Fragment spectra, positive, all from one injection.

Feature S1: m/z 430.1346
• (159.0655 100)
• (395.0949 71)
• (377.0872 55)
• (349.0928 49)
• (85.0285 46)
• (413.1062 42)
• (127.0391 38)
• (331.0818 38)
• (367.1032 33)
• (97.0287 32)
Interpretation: C18H24NO11+; most likely C18H20O11 as [M+NH4]+. No structure assigned. RT 1.3 min.
Peaks: 377.0872 = C18H17O9+ (loss of 2 H2O + NH3); 367.1032 = C17H19O9+ (loss of CH5NO2); 349.0928 = C17H17O8+ (loss of CH7NO3); 331.0818 = C17H15O7+ (loss of CH9NO4); 159.0655 = C7H11O4+; 127.0391 = C6H7O3+; 97.0287 = C5H5O2+; 85.0285 = C4H5O2+

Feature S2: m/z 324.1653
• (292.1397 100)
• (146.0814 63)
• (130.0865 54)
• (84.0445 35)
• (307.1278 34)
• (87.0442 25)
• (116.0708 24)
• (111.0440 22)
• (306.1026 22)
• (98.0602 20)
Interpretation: C13H26NO8+; most likely C13H25NO8 as [M+H]+. No structure assigned. RT 1.1 min.
Peaks: 292.1397 = C12H22NO7+ (loss of CH4O); 146.0814 = C6H12NO3+ (loss of C7H14O5); 130.0865 = C6H12NO2+ (loss of C7H14O6); 116.0708 = C5H10NO2+; 111.0440 = C6H7O2+; 98.0602 = C5H8NO+; 87.0442 = C4H7O2+; 84.0445 = C4H6NO+

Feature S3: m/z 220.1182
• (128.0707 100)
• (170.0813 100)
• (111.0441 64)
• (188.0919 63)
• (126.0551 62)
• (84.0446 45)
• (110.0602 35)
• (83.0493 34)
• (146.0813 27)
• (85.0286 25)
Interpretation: C9H18NO5+; most likely C9H17NO5 as [M+H]+. No structure assigned. Class: Organooxygen compounds. RT 1.1 min.
Peaks: 188.0919 = C8H14NO4+ (loss of CH4O); 170.0813 = C8H12NO3+ (loss of CH6O2); 146.0813 = C6H12NO3+ (loss of C3H6O2); 128.0707 = C6H10NO2+ (loss of C3H8O3); 126.0551 = C6H8NO2+ (loss of C3H10O3); 111.0441 = C6H7O2+ (loss of C3H11NO3); 110.0602 = C6H8NO+ (loss of C3H10O4); 85.0286 = C4H5O2+ (loss of C5H13NO3); 84.0446 = C4H6NO+ (loss of C5H12O4); 83.0493 = C5H7O+ (loss of C4H11NO4)

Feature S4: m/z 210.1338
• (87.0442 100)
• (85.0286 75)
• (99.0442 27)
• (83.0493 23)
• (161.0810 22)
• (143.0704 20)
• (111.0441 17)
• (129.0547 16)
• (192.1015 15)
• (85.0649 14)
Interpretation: C8H20NO5+; most likely C8H16O5 as [M+NH4]+. No structure assigned. Class: Organooxygen compounds. RT 1.3 min.
Peaks: 161.0810 = C7H13O4+ (loss of CH7NO); 143.0704 = C7H11O3+ (loss of CH9NO2); 129.0547 = C6H9O3+ (loss of C2H11NO2); 111.0441 = C6H7O2+ (loss of C2H13NO3); 99.0442 = C5H7O2+ (loss of C3H13NO3); 87.0442 = C4H7O2+ (loss of C4H13NO3); 85.0649 = C5H9O+ (loss of C3H11NO4); 85.0286 = C4H5O2+ (loss of C4H15NO3); 83.0493 = C5H7O+ (loss of C3H13NO4)

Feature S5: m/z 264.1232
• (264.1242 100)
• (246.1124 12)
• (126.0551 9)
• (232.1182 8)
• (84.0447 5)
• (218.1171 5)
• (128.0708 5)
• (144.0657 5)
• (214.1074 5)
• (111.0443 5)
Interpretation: Composition C14H18NO4+; not identified further. RT 1.4 min.
Peaks: 264.1242 = C14H18NO4+ precursor; 246.1124 = C14H16NO3+ (loss of H2O); 218.1171 = C13H16NO2+ (loss of CH2O2); 214.1074 = C10H16NO4+ (loss of C4H2); 144.0657 = C6H10NO3+ (loss of C8H8O); 128.0708 = C6H10NO2+ (loss of C8H8O2); 126.0551 = C6H8NO2+ (loss of C8H10O2); 111.0443 = C6H7O2+ (loss of C8H11NO2); 84.0447 = C4H6NO+ (loss of C10H12O3)

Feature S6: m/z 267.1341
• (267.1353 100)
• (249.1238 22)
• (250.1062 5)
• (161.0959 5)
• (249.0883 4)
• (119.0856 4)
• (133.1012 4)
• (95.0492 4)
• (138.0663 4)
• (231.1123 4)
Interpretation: Ion formula probably C13H19N2O4+. RT 1.4 min.
Peaks: 267.1353 = C13H19N2O4+ precursor; 249.1238 = C13H17N2O3+ (loss of H2O); 231.1123 = C13H15N2O2+ (loss of 2 H2O); 161.0959 = C11H13O+ (loss of C2H6N2O3); 133.1012 = C10H13+ (loss of C3H6N2O4); 119.0856 = C9H11+ (loss of C4H8N2O4); 95.0492 = C6H7O+ (loss of C7H12N2O3)

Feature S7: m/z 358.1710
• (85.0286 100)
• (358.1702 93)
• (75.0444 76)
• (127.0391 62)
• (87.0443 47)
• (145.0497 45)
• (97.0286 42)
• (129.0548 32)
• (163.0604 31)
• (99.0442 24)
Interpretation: C13H28NO10+; most likely C13H24O10 as [M+NH4]+. No structure assigned. Class: Organooxygen compounds. RT 1.0 min.
Peaks: 358.1702 = C13H28NO10+ precursor; 163.0604 = C6H11O5+ (loss of C7H17NO5); 145.0497 = C6H9O4+; 129.0548 = C6H9O3+; 127.0391 = C6H7O3+; 99.0442 = C5H7O2+; 97.0286 = C5H5O2+; 87.0443 = C4H7O2+; 85.0286 = C4H5O2+; 75.0444 = C3H7O2+

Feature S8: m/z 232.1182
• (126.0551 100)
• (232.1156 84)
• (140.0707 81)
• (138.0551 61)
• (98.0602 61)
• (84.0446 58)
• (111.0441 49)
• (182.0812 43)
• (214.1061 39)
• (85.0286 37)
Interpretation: Composition C10H18NO5+; not identified further. RT 1.4 min.
Peaks: 232.1156 = C10H18NO5+ precursor; 182.0812 = C9H12NO3+ (loss of CH6O2); 140.0707 = C7H10NO2+ (loss of C3H8O3); 138.0551 = C7H8NO2+ (loss of C3H10O3); 126.0551 = C6H8NO2+ (loss of C4H10O3); 111.0441 = C6H7O2+ (loss of C4H11NO3); 98.0602 = C5H8NO+ (loss of C5H10O4); 85.0286 = C4H5O2+ (loss of C6H13NO3); 84.0446 = C4H6NO+ (loss of C6H12O4)

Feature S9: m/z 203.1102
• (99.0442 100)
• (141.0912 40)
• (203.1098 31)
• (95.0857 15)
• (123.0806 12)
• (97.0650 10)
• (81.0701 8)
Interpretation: Ion formula probably C10H19O2S+. RT 1.1 min.
Peaks: 203.1098 = C10H19O2S+ precursor; 141.0912 = C8H13O2+ (loss of C2H6S); 123.0806 = C8H11O+ (loss of C2H8OS); 99.0442 = C5H7O2+ (loss of C5H12S); 97.0650 = C6H9O+ (loss of C4H10OS); 95.0857 = C7H11+ (loss of C3H8O2S); 81.0701 = C6H9+ (loss of C4H10O2S)

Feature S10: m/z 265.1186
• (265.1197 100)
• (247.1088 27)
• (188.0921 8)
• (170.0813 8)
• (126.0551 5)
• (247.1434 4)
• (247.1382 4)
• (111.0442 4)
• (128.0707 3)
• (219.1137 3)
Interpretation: Composition C13H17N2O4+; not identified further. RT 1.2 min.
Peaks: 265.1197 = C13H17N2O4+ precursor; 247.1088 = C13H15N2O3+ (loss of H2O); 219.1137 = C12H15N2O2+ (loss of CH2O2); 188.0921 = C8H14NO4+ (loss of C5H3N); 170.0813 = C8H12NO3+ (loss of C5H5NO); 128.0707 = C6H10NO2+ (loss of C7H7NO2); 126.0551 = C6H8NO2+ (loss of C7H9NO2); 111.0442 = C6H7O2+ (loss of C7H10N2O2)

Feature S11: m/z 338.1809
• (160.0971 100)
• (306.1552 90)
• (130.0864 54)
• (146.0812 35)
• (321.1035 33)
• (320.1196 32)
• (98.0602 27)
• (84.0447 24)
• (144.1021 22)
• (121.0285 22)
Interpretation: C14H28NO8+; most likely C14H27NO8 as [M+H]+. No structure assigned. Class: Organooxygen compounds. RT 1.1 min.
Peaks: 306.1552 = C13H24NO7+ (loss of CH4O); 160.0971 = C7H14NO3+ (loss of C7H14O5); 146.0812 = C6H12NO3+ (loss of C8H16O5); 144.1021 = C7H14NO2+ (loss of C7H14O6); 130.0864 = C6H12NO2+; 121.0285 = C7H5O2+; 98.0602 = C5H8NO+; 84.0447 = C4H6NO+

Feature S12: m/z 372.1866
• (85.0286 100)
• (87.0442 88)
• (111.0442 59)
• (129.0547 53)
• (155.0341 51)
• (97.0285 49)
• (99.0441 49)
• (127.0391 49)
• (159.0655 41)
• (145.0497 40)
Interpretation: C14H30NO10+; most likely C14H26O10 as [M+NH4]+. No structure assigned. RT 1.1 min.
Peaks: 159.0655 = C7H11O4+; 155.0341 = C7H7O4+; 145.0497 = C6H9O4+; 129.0547 = C6H9O3+; 127.0391 = C6H7O3+; 111.0442 = C6H7O2+; 99.0441 = C5H7O2+; 97.0285 = C5H5O2+; 87.0442 = C4H7O2+; 85.0286 = C4H5O2+

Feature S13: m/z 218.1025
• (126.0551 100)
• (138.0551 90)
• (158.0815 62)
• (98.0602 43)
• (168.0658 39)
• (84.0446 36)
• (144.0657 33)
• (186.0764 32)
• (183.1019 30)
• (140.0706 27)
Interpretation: Composition C9H16NO5+; not identified further. RT 1.3 min.
Peaks: 186.0764 = C8H12NO4+ (loss of CH4O); 168.0658 = C8H10NO3+ (loss of CH6O2); 158.0815 = C7H12NO3+ (loss of C2H4O2); 144.0657 = C6H10NO3+ (loss of C3H6O2); 140.0706 = C7H10NO2+ (loss of C2H6O3); 138.0551 = C7H8NO2+ (loss of C2H8O3); 126.0551 = C6H8NO2+ (loss of C3H8O3); 98.0602 = C5H8NO+ (loss of C4H8O4); 84.0446 = C4H6NO+ (loss of C5H10O4)

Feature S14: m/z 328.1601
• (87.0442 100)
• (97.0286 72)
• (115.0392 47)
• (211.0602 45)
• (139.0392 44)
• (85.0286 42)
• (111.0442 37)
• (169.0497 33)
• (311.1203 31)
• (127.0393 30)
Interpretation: C12H26NO9+; most likely C12H22O9 as [M+NH4]+. No structure assigned. Class: Organooxygen compounds. RT 1.4 min.
Peaks: 211.0602 = C10H11O5+ (loss of C2H15NO4); 169.0497 = C8H9O4+ (loss of C4H17NO5); 139.0392 = C7H7O3+ (loss of C5H19NO6); 127.0393 = C6H7O3+; 115.0392 = C5H7O3+; 111.0442 = C6H7O2+; 97.0286 = C5H5O2+; 87.0442 = C4H7O2+; 85.0286 = C4H5O2+

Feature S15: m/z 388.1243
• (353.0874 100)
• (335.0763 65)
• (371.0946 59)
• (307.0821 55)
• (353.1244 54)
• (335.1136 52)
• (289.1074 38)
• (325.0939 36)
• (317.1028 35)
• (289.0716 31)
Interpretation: C16H22NO10+; most likely C16H18O10 as [M+NH4]+. No structure assigned. RT 1.4 min.
Peaks: 353.0874 = C16H17O9+ (loss of H2O + NH3); 335.0763 = C16H15O8+ (loss of 2 H2O + NH3); 307.0821 = C15H15O7+ (loss of CH7NO3); 289.0716 = C15H13O6+ (loss of CH9NO4)

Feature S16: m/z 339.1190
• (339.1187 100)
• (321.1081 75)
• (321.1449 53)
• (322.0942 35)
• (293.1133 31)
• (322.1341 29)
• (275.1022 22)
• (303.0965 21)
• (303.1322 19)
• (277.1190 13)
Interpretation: Composition C15H19N2O7+; not identified further. RT 1.5 min.
Peaks: 339.1187 = C15H19N2O7+ precursor; 321.1081 = C15H17N2O6+ (loss of H2O); 293.1133 = C14H17N2O5+ (loss of CH2O2); 277.1190 = C14H17N2O4+ (loss of CH2O3); 275.1022 = C14H15N2O4+ (loss of CH2O2 + H2O)

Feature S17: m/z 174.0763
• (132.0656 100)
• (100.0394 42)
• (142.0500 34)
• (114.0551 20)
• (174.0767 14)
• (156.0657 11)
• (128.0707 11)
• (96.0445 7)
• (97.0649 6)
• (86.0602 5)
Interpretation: C7H12NO4+; most likely C7H11NO4 as [M+H]+. No structure assigned. RT 1.1 min.
Peaks: 174.0767 = C7H12NO4+ precursor; 156.0657 = C7H10NO3+ (loss of H2O); 142.0500 = C6H8NO3+ (loss of CH4O); 132.0656 = C5H10NO3+ (loss of C2H2O); 128.0707 = C6H10NO2+ (loss of CH2O2); 114.0551 = C5H8NO2+ (loss of C2H4O2); 100.0394 = C4H6NO2+ (loss of C3H6O2); 97.0649 = C6H9O+ (loss of CH3NO3); 96.0445 = C5H6NO+ (loss of C2H6O3); 86.0602 = C4H8NO+ (loss of C3H4O3)

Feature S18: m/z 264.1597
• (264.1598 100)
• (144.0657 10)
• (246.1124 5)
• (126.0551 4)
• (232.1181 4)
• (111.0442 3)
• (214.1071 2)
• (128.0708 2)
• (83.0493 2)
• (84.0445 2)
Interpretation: Composition C15H22NO3+; not identified further. RT 1.4 min.
Peaks: 264.1598 = C15H22NO3+ precursor; 144.0657 = C6H10NO3+ (loss of C9H12); 128.0708 = C6H10NO2+ (loss of C9H12O); 126.0551 = C6H8NO2+ (loss of C9H14O); 111.0442 = C6H7O2+ (loss of C9H15NO); 84.0445 = C4H6NO+ (loss of C11H16O2); 83.0493 = C5H7O+ (loss of C10H15NO2)

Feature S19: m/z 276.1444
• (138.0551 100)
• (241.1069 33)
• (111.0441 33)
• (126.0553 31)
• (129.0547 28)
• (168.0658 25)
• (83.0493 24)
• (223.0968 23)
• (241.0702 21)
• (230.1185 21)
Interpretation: Composition C12H22NO6+; not identified further. RT 1.3 min.
Peaks: 241.1069 = C12H17O5+ (loss of H2O + NH3); 223.0968 = C12H15O4+ (loss of 2 H2O + NH3); 138.0551 = C7H8NO2+ (loss of C5H14O4); 129.0547 = C6H9O3+ (loss of C6H13NO3); 126.0553 = C6H8NO2+ (loss of C6H14O4); 111.0441 = C6H7O2+ (loss of C6H15NO4); 83.0493 = C5H7O+ (loss of C7H15NO5)

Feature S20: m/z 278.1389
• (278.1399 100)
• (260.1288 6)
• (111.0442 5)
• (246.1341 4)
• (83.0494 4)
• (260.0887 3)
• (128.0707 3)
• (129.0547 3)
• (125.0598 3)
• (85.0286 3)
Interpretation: Composition C15H20NO4+; not identified further. RT 1.4 min.
Peaks: 278.1399 = C15H20NO4+ precursor; 260.1288 = C15H18NO3+ (loss of H2O); 129.0547 = C6H9O3+ (loss of C9H11NO); 128.0707 = C6H10NO2+ (loss of C9H10O2); 125.0598 = C7H9O2+ (loss of C8H11NO2); 111.0442 = C6H7O2+ (loss of C9H13NO2); 85.0286 = C4H5O2+ (loss of C11H15NO2); 83.0494 = C5H7O+ (loss of C10H13NO3)

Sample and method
Source given for the study: environmental samples
MS platform: Q Exactive
Preparation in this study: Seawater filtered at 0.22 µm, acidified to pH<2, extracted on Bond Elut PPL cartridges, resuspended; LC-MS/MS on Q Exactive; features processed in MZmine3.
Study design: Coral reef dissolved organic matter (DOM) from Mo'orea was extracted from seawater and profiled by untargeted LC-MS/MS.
Method: Q Exactive LC-MS/MS, PPL extract
Setting: coral reef, Mo'orea
Material: seawater DOM (PPL extract)
Title: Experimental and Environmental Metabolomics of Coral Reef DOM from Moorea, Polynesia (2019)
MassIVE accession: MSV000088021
